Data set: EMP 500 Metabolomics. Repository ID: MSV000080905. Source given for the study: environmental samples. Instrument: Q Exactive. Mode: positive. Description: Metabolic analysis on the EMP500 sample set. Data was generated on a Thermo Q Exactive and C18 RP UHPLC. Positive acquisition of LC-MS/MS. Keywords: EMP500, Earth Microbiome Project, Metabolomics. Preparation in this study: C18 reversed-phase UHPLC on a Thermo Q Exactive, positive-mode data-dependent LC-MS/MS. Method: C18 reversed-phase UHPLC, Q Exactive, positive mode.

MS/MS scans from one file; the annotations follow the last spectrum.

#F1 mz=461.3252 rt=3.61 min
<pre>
73.029 [68] [C3H5O2+]
81.070 [999] [C6H9+]
83.086 [64] [C6H11+]
89.060 [85]
95.085 [219] [C7H11+]
104.107 [84]
109.101 [198] [C8H13+]
133.086 [47]
165.164 [502] [C12H21+]
184.074 [38]
215.143 [31]
225.128 [38]
407.297 [48]
425.308 [62]
443.319 [51]
447.348 [41]
</pre>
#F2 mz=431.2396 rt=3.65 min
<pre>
69.034 [32]
89.060 [79]
111.044 [30]
129.055 [34]
133.065 [995] [C9H9O+]
133.085 [46]
134.068 [47]
297.133 [43] [C15H21O6+]
431.240 [999] [C23H36NaO6+ (precursor)]
</pre>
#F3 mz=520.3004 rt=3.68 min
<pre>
55.055 [47]
60.081 [44] [C3H10N+]
69.070 [131]
71.086 [34] [C5H11+]
83.086 [180]
85.101 [30] [C6H13+]
86.096 [384] [C5H12N+]
89.060 [152]
97.101 [343]
104.107 [999] [C5H14NO+]
111.117 [244]
117.055 [31]
133.086 [43]
146.982 [258] [C2H5NaO4P+]
184.073 [531]
199.206 [132]
283.227 [116]
305.208 [74]
315.252 [37] [C18H35O4+]
337.235 [186]
461.226 [779] [C20H39NaO8P+ loss of C3H9N]
</pre>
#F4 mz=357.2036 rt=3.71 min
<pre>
57.034 [34] [C3H5O+]
67.054 [102] [C5H7+]
69.070 [106] [C5H9+]
71.049 [71] [C4H7O+]
73.029 [186] [C3H5O2+]
79.054 [143] [C6H7+]
81.070 [142] [C6H9+]
85.065 [31] [C5H9O+]
89.060 [156]
91.054 [86] [C7H7+]
93.070 [122] [C7H9+]
95.085 [97] [C7H11+]
97.065 [66] [C6H9O+]
105.070 [151] [C8H9+]
107.049 [114] [C7H7O+]
107.085 [104] [C8H11+]
109.065 [69] [C7H9O+]
109.101 [39] [C8H13+]
117.070 [70] [C9H9+]
119.085 [140] [C9H11+]
121.101 [83] [C9H13+]
123.080 [129] [C8H11O+]
129.070 [61] [C10H9+]
131.085 [103] [C10H11+]
133.086 [78]
133.101 [35] [C10H13+]
135.080 [77] [C9H11O+]
135.117 [38] [C10H15+]
143.085 [67] [C11H11+]
145.101 [73] [C11H13+]
151.075 [95] [C9H11O2+]
159.117 [30] [C12H15+]
161.095 [31] [C11H13O+]
173.097 [32] [C12H13O+]
339.193 [131] [C20H28NaO3+ loss of H2O]
357.204 [999] [C20H30NaO4+ (precursor)]
</pre>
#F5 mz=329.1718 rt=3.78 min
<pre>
67.055 [200] [C5H7+]
69.070 [202] [C5H9+]
73.029 [580] [C3H5O2+]
79.054 [57] [C6H7+]
81.070 [332] [C6H9+]
83.086 [107] [C6H11+]
89.060 [999]
90.063 [65]
91.054 [142] [C7H7+]
93.070 [249] [C7H9+]
95.085 [218] [C7H11+]
97.065 [54] [C6H9O+]
98.984 [109]
105.070 [173] [C8H9+]
107.086 [187] [C8H11+]
109.065 [136] [C7H9O+]
109.101 [133] [C8H13+]
117.070 [65] [C9H9+]
119.085 [193] [C9H11+]
121.102 [110] [C9H13+]
123.080 [60] [C8H11O+]
131.086 [115] [C10H11+]
133.086 [473]
133.101 [135] [C10H13+]
135.080 [61] [C9H11O+]
135.117 [152] [C10H15+]
143.085 [134] [C11H11+]
145.101 [126] [C11H13+]
147.116 [52] [C11H15+]
157.101 [118] [C12H13+]
171.117 [112] [C13H15+]
177.112 [132]
181.101 [103]
275.201 [56]
283.175 [346]
329.173 [775] [C18H26NaO4+ (precursor)]
</pre>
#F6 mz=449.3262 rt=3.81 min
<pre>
55.055 [50] [C4H7+]
57.070 [42] [C4H9+]
59.061 [179]
67.055 [59] [C5H7+]
69.070 [159] [C5H9+]
81.070 [65] [C6H9+]
83.085 [61] [C6H11+]
93.070 [39]
95.086 [77] [C7H11+]
97.101 [68] [C7H13+]
104.107 [50]
107.086 [49] [C8H11+]
109.101 [37]
119.085 [49] [C9H11+]
121.101 [59] [C9H13+]
123.081 [38]
133.065 [999] [C9H9O+]
134.068 [210]
145.101 [127] [C11H13+]
147.065 [37]
169.101 [42] [C13H13+]
173.096 [37]
184.073 [424] [C9H12O4+•]
187.112 [41] [C13H15O+]
191.106 [46] [C12H15O2+]
211.751 [36]
215.106 [136] [C14H15O2+]
265.157 [39]
279.123 [65] [C15H19O5+]
283.166 [43]
297.133 [60]
391.246 [46]
413.227 [45]
413.305 [138] [C27H41O3+ loss of 2 H2O]
431.315 [310] [C27H43O4+ loss of H2O]
432.317 [47]
</pre>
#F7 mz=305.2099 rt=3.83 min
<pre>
57.070 [89] [C4H9+]
67.055 [105] [C5H7+]
69.070 [164] [C5H9+]
79.054 [141] [C6H7+]
81.070 [185] [C6H9+]
85.065 [96] [C5H9O+]
91.054 [244] [C7H7+]
93.070 [179] [C7H9+]
95.085 [142] [C7H11+]
97.065 [106] [C6H9O+]
105.070 [124] [C8H9+]
107.085 [112] [C8H11+]
109.065 [86] [C7H9O+]
109.101 [42] [C8H13+]
119.086 [156] [C9H11+]
121.065 [142] [C8H9O+]
121.101 [85] [C9H13+]
123.044 [244] [C7H7O2+]
131.086 [67] [C10H11+]
133.101 [81] [C10H13+]
135.117 [37] [C10H15+]
137.060 [73] [C8H9O2+]
143.086 [42] [C11H11+]
151.112 [122] [C10H15O+]
157.101 [37] [C12H13+]
161.096 [72] [C11H13O+]
161.132 [79] [C12H17+]
163.112 [100] [C11H15O+]
177.127 [76] [C12H17O+]
179.106 [97] [C11H15O2+]
179.143 [99]
193.122 [236] [C12H17O2+]
212.238 [88]
277.216 [129] [C18H29O2+ loss of CO]
287.199 [80] [C19H27O2+ loss of H2O]
305.210 [999] [C19H29O3+ (precursor)]
</pre>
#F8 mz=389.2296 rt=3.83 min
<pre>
67.055 [33] [C5H7+]
69.070 [31] [C5H9+]
71.049 [19] [C4H7O+]
79.054 [24] [C6H7+]
81.070 [62] [C6H9+]
85.065 [18] [C5H9O+]
89.060 [112]
91.054 [12] [C7H7+]
93.070 [36] [C7H9+]
95.085 [67] [C7H11+]
97.065 [19] [C6H9O+]
105.070 [26] [C8H9+]
107.086 [35] [C8H11+]
109.101 [32] [C8H13+]
119.086 [26] [C9H11+]
121.101 [32] [C9H13+]
131.085 [28] [C10H11+]
133.086 [59]
133.101 [24] [C10H13+]
135.116 [27] [C10H15+]
145.101 [26] [C11H13+]
147.117 [25] [C11H15+]
159.117 [8] [C12H15+]
161.132 [13] [C12H17+]
177.112 [24]
183.137 [18] [C11H19O2+]
187.148 [13] [C14H19+]
201.148 [17] [C11H21O3+]
215.164 [16] [C12H23O3+]
219.100 [12] [C11H16NaO3+]
223.169 [23] [C14H23O2+]
231.159 [8] [C12H23O4+]
303.232 [51] [C20H31O2+ loss of CH3NaO3]
304.235 [21]
371.227 [24]
389.230 [999] [C21H34NaO5+ (precursor)]
</pre>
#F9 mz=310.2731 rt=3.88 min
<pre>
55.055 [74] [C4H7+]
57.070 [68] [C4H9+]
60.045 [183] [C2H6NO+]
67.055 [175] [C5H7+]
69.070 [108] [C5H9+]
73.029 [154] [C3H5O2+]
79.054 [122] [C6H7+]
80.050 [106] [C5H6N+]
81.070 [999] [C6H9+]
83.086 [100] [C6H11+]
86.060 [523] [C4H8NO+]
89.060 [181]
91.054 [82] [C7H7+]
93.070 [168] [C7H9+]
94.065 [73] [C6H8N+]
95.085 [477] [C7H11+]
97.101 [102] [C7H13+]
105.070 [116] [C8H9+]
107.085 [137] [C8H11+]
109.101 [215] [C8H13+]
110.060 [65] [C6H8NO+]
117.070 [72] [C9H9+]
119.086 [122] [C9H11+]
121.101 [146] [C9H13+]
123.117 [140] [C9H15+]
131.085 [119] [C10H11+]
133.086 [74]
133.101 [104] [C10H13+]
135.117 [153] [C10H15+]
145.101 [144] [C11H13+]
147.117 [65] [C11H15+]
159.117 [81] [C12H15+]
179.180 [124] [C13H23+]
257.226 [81] [C19H29+ loss of 2 H2O + NH3]
274.252 [112] [C19H32N+ loss of 2 H2O]
292.263 [476] [C19H34NO+ loss of H2O]
</pre>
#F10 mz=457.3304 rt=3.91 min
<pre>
55.055 [206] [C4H7+]
57.070 [108] [C4H9+]
59.061 [336]
67.055 [172] [C5H7+]
69.070 [465] [C5H9+]
81.070 [437] [C6H9+]
83.086 [279] [C6H11+]
93.070 [105] [C7H9+]
95.086 [607] [C7H11+]
97.101 [259] [C7H13+]
107.085 [85] [C8H11+]
109.101 [524] [C8H13+]
119.085 [71] [C9H11+]
121.101 [74] [C9H13+]
123.117 [302] [C9H15+]
131.086 [72] [C10H11+]
137.133 [220] [C10H17+]
143.086 [80] [C11H11+]
145.101 [131] [C11H13+]
155.085 [71] [C12H11+]
161.096 [79] [C11H13O+]
169.101 [106] [C13H13+]
173.096 [192] [C12H13O+]
185.096 [75] [C13H13O+]
187.111 [151] [C13H15O+]
191.106 [100] [C12H15O2+]
197.133 [97] [C15H17+]
199.112 [88] [C14H15O+]
215.107 [181] [C14H15O2+]
215.143 [82] [C15H19O+]
233.117 [156] [C14H17O3+]
329.247 [999] [C22H33O2+]
355.264 [92] [C24H35O2+]
411.329 [131]
439.327 [100]
457.331 [573] [C29H45O4+ (precursor)]
</pre>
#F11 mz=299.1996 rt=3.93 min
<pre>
55.055 [95] [C4H7+]
67.055 [121] [C5H7+]
69.070 [104] [C5H9+]
79.054 [162] [C6H7+]
81.070 [171] [C6H9+]
87.044 [154]
89.060 [107]
91.054 [179] [C7H7+]
93.070 [222] [C7H9+]
95.085 [164] [C7H11+]
105.070 [172] [C8H9+]
107.085 [109] [C8H11+]
117.070 [224] [C9H9+]
119.086 [179] [C9H11+]
121.101 [112] [C9H13+]
129.070 [321] [C10H9+]
131.086 [190] [C10H11+]
133.101 [156] [C10H13+]
141.070 [93] [C11H9+]
143.086 [236] [C11H11+]
145.101 [149] [C11H13+]
155.086 [144] [C12H11+]
157.101 [249] [C12H13+]
159.117 [117] [C12H15+]
169.101 [208] [C13H13+]
171.117 [267] [C13H15+]
183.117 [196] [C14H15+]
185.132 [145] [C14H17+]
187.112 [140]
197.133 [151] [C15H17+]
211.112 [106] [C15H15O+ loss of C5H12O]
229.122 [151]
239.179 [101] [C18H23+ loss of C2H4O2]
263.179 [151] [C20H23+ loss of 2 H2O]
281.189 [257] [C20H25O+ loss of H2O]
299.200 [999] [C20H27O2+ (precursor)]
</pre>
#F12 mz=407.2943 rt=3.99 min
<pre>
59.061 [41]
67.055 [33]
69.070 [116] [C5H9+]
71.086 [999] [C5H11+]
79.054 [85] [C6H7+]
81.070 [88] [C6H9+]
83.086 [36]
91.054 [72] [C7H7+]
93.070 [120] [C7H9+]
95.085 [84] [C7H11+]
99.080 [86] [C6H11O+]
105.070 [40]
107.085 [61] [C8H11+]
109.101 [30]
117.070 [44] [C9H9+]
119.085 [92] [C9H11+]
121.101 [39]
129.070 [33]
131.085 [110] [C10H11+]
155.010 [37]
155.085 [34]
157.102 [96] [C12H13+]
159.117 [80] [C12H15+]
171.117 [32]
183.117 [40]
195.118 [33]
197.133 [74] [C15H17+]
209.132 [40]
291.211 [205] [C22H27+]
389.283 [102] [C28H37O+ loss of H2O]
</pre>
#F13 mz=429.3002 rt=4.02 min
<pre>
55.055 [150] [C4H7+]
67.055 [502] [C5H7+]
69.070 [551] [C5H9+]
71.049 [280] [C4H7O+]
79.054 [330] [C6H7+]
80.948 [306]
81.070 [777] [C6H9+]
85.065 [241] [C5H9O+]
91.054 [351] [C7H7+]
93.070 [478] [C7H9+]
95.049 [150] [C6H7O+]
95.085 [683] [C7H11+]
99.044 [435] [C5H7O2+]
105.070 [271] [C8H9+]
109.065 [257] [C7H9O+]
109.101 [380] [C8H13+]
119.085 [368] [C9H11+]
121.101 [271] [C9H13+]
131.085 [290] [C10H11+]
145.101 [323] [C11H13+]
157.101 [265] [C12H13+]
173.081 [631] [C8H13O4+]
173.096 [505] [C12H13O+]
184.073 [238] [C9H12O4+•]
191.107 [275] [C12H15O2+]
199.112 [233] [C14H15O+]
201.127 [319] [C14H17O+]
215.143 [633] [C15H19O+]
225.127 [363] [C16H17O+]
233.153 [838] [C15H21O2+]
243.137 [999] [C16H19O2+]
261.147 [745] [C16H21O3+]
295.204 [294] [C21H27O+]
393.279 [317] [C27H37O2+ loss of 2 H2O]
411.293 [414]
429.301 [371] [C27H41O4+ (precursor)]
</pre>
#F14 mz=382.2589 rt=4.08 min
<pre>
55.055 [110] [C4H7+]
67.055 [346] [C5H7+]
69.070 [106] [C5H9+]
79.054 [419] [C6H7+]
81.034 [188] [C5H5O+]
81.070 [635] [C6H9+]
83.049 [88] [C5H7O+]
83.086 [97] [C6H11+]
91.054 [357] [C7H7+]
93.070 [368] [C7H9+]
95.049 [95] [C6H7O+]
95.085 [286] [C7H11+]
97.065 [84] [C6H9O+]
105.070 [335] [C8H9+]
107.049 [254] [C7H7O+]
107.085 [189] [C8H11+]
109.065 [249] [C7H9O+]
109.101 [194] [C8H13+]
111.044 [110] [C6H7O2+]
117.070 [235] [C9H9+]
119.086 [206] [C9H11+]
121.065 [268] [C8H9O+]
121.101 [106] [C9H13+]
128.071 [129]
129.055 [88] [C6H9O3+]
129.070 [108] [C10H9+]
131.086 [243] [C10H11+]
133.065 [84] [C9H9O+]
133.101 [207] [C10H13+]
137.060 [999] [C8H9O2+]
143.086 [95] [C11H11+]
145.101 [97] [C11H13+]
147.080 [86] [C10H11O+]
149.060 [101] [C9H9O2+]
149.096 [148] [C10H13O+]
382.264 [172]
</pre>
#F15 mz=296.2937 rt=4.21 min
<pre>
55.055 [60] [C4H7+]
56.050 [84] [C3H6N+]
57.034 [11] [C3H5O+]
57.070 [72] [C4H9+]
60.045 [15] [C2H6NO+]
67.055 [68] [C5H7+]
69.070 [98] [C5H9+]
71.086 [39] [C5H11+]
79.054 [43] [C6H7+]
81.070 [95] [C6H9+]
82.065 [26] [C5H8N+]
83.049 [14] [C5H7O+]
83.086 [68] [C6H11+]
85.101 [34] [C6H13+]
86.097 [28] [C5H12N+]
87.044 [31]
89.060 [14]
93.070 [55] [C7H9+]
95.085 [113] [C7H11+]
97.065 [12] [C6H9O+]
97.101 [50] [C7H13+]
103.039 [14]
104.107 [39] [C5H14NO+]
107.085 [46] [C8H11+]
109.101 [51] [C8H13+]
111.117 [14] [C8H15+]
121.101 [50] [C9H13+]
123.117 [14] [C9H15+]
135.117 [28] [C10H15+]
149.133 [13] [C11H17+]
232.927 [14]
250.939 [13]
266.284 [140] [C18H36N+ loss of CH2O]
276.162 [13]
278.284 [93] [C19H36N+ loss of H2O]
296.294 [999] [C19H38NO+ (precursor)]
</pre>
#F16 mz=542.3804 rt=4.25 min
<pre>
60.081 [33]
86.096 [111] [C5H12N+]
104.107 [999] [C5H14NO+]
125.000 [34]
184.073 [180] [C5H15NO4P+]
542.382 [164] [C26H57NO8P+ (precursor)]
</pre>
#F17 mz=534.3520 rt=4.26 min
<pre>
86.096 [145] [C5H12N+]
104.107 [999] [C5H14NO+]
146.982 [33] [C2H5NaO4P+]
184.073 [216]
431.253 [63]
475.279 [664] [C22H45NaO7P+ loss of C3H9N]
476.283 [70]
534.352 [111] [C25H54NNaO7P+ (precursor)]
</pre>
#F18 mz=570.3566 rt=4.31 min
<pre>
86.096 [116] [C5H12N+]
125.000 [54] [C2H6O4P+]
184.073 [999] [C5H15NO4P+]
185.077 [119]
</pre>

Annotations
F1 (461.3252): The ion is C28H45O5+.
F2 (431.2396): C23H36NaO6+; most likely C23H36O6 as [M+Na]+. No structure assigned. Another ion of the same compound would help confirm this.
F3 (520.3004): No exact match. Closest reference: LPC 14:0 ([M+Na]+ 490.2904), shifted by +30.0106 (+CH2O). Likely C23H48NO8P, observed as [M+Na]+. The link is tentative.
F4 (357.2036): C20H30NaO4+; most likely C20H30O4 as [M+Na]+. No structure assigned.
F5 (329.1718): The ion is C18H26NaO4+. Another ion of the same compound would help confirm this.
F6 (449.3262): Formula only (level 4): ion C27H45O5+; adduct uncertain.
F7 (305.2099): Level 3: related to FA 18:4, with +CO (+27.9949 Da). Likely C19H28O3, observed as [M+H]+. Treat the relationship as a lead only.
F8 (389.2296): C21H34NaO5+; most likely C21H34O5 as [M+Na]+. No structure assigned.
F9 (310.2731): The ion is C19H36NO2+.
F10 (457.3304): The ion is C29H45O4+.
F11 (299.1996): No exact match. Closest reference: FA 20:5;O ([M+H-H2O]+ 301.2162), shifted by -2.0157 (-H2). Ion formula C20H27O2+. The formula is firmer than the structure.
F12 (407.2943): Ion formula probably C28H39O2+.
F13 (429.3002): Ion formula probably C27H41O4+.
F14 (382.2589): C21H36NO5+; most likely C21H32O5 as [M+NH4]+. No structure assigned.
F15 (296.2937): The ion is C19H38NO+.
F16 (542.3804): The ion is C26H57NO8P+.
F17 (534.3520): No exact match. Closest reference: LPC O-18:0 ([M+Na]+ 532.3737), shifted by +1.9793 (+O -CH2). Likely C25H54NO7P, observed as [M+Na]+.
F18 (570.3566): [M+H]+ of LPC 22:5, C30H52NO7P (rule-based lipid annotation).
